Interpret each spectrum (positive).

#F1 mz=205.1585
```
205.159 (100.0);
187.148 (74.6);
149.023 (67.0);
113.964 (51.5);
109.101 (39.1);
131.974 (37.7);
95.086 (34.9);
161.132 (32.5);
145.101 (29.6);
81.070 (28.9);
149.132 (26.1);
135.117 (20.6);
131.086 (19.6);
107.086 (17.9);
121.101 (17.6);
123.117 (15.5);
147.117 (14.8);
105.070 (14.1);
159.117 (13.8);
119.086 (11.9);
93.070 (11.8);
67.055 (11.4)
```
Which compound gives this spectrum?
Ion formula C14H21O+; adduct and structure open. Estimated probability 0.99. It comes off at 404 s.
Possible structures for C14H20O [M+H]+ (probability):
  2-Benzylidene-1-heptanol, CCCCCC(=Cc1ccccc1)CO (0.12)
  something else (0.88)
Peak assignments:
  205.159 C14H21O+ precursor
  187.148 C14H19+ (H2O lost)
  161.132 C12H17+ (C2H4O lost)
  159.117 C12H15+ (C2H6O lost)
  149.132 C11H17+ (C3H4O lost)
  147.117 C11H15+ (C3H6O lost)
  145.101 C11H13+ (C3H8O lost)
  135.117 C10H15+ (C4H6O lost)
  131.086 C10H11+ (C4H10O lost)
  123.117 C9H15+ (C5H6O lost)
  121.101 C9H13+ (C5H8O lost)
  119.086 C9H11+ (C5H10O lost)
  109.101 C8H13+ (C6H8O lost)
  107.086 C8H11+ (C6H10O lost)
  105.070 C8H9+
  95.086 C7H11+
  93.070 C7H9+
  81.070 C6H9+
  67.055 C5H7+

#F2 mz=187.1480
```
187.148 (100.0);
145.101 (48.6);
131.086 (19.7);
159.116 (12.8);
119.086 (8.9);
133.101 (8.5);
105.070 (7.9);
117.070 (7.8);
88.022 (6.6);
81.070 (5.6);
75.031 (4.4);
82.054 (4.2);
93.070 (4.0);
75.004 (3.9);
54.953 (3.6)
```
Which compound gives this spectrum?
Ion formula C14H19+; adduct and structure open. Estimated probability 1.00. It comes off at 404 s.
Peak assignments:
  187.148 C14H19+ precursor
  159.116 C12H15+ (C2H4 lost)
  145.101 C11H13+ (C3H6 lost)
  133.101 C10H13+ (C4H6 lost)
  131.086 C10H11+ (C4H8 lost)
  119.086 C9H11+ (C5H8 lost)
  117.070 C9H9+ (C5H10 lost)
  105.070 C8H9+ (C6H10 lost)
  93.070 C7H9+ (C7H10 lost)
  81.070 C6H9+

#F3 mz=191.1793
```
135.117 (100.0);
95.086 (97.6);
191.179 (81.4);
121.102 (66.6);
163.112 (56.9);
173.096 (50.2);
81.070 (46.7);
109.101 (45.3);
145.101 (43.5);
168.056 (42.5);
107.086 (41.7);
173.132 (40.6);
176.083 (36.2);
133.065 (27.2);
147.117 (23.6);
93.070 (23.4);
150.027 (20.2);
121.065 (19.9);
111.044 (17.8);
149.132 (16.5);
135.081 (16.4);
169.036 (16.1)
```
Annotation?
Ion formula C14H23+; adduct and structure open. Estimated probability 1.00. It comes off at 405 s.
Peak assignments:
  191.179 C14H23+ precursor
  149.132 C11H17+ (C3H6 lost)
  147.117 C11H15+ (C3H8 lost)
  135.117 C10H15+ (C4H8 lost)
  121.102 C9H13+ (C5H10 lost)
  109.101 C8H13+ (C6H10 lost)
  107.086 C8H11+ (C6H12 lost)
  95.086 C7H11+ (C7H12 lost)
  93.070 C7H9+ (C7H14 lost)
  81.070 C6H9+

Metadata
Source: Rattus norvegicus
Mass spectrometer: Q Exactive
Study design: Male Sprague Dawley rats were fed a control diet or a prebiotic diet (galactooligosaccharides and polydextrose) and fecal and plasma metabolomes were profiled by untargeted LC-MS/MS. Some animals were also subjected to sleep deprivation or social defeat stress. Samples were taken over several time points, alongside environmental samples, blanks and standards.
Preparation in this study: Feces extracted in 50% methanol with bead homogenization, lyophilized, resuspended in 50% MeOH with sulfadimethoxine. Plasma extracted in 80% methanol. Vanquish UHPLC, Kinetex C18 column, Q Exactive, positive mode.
Run details: extract: methanol-water methanol-water (1:1); time: time point 2; latitude and longitude as deposited: 42.06 N, 87.67 W; strain: Sprague Dawley; material: feces; method: C18 reverse phase, positive mode, Q Exactive; treatment: prebiotic diet (GOS and polydextrose)
Project: ONR Primary - Stool and Plasma
Repository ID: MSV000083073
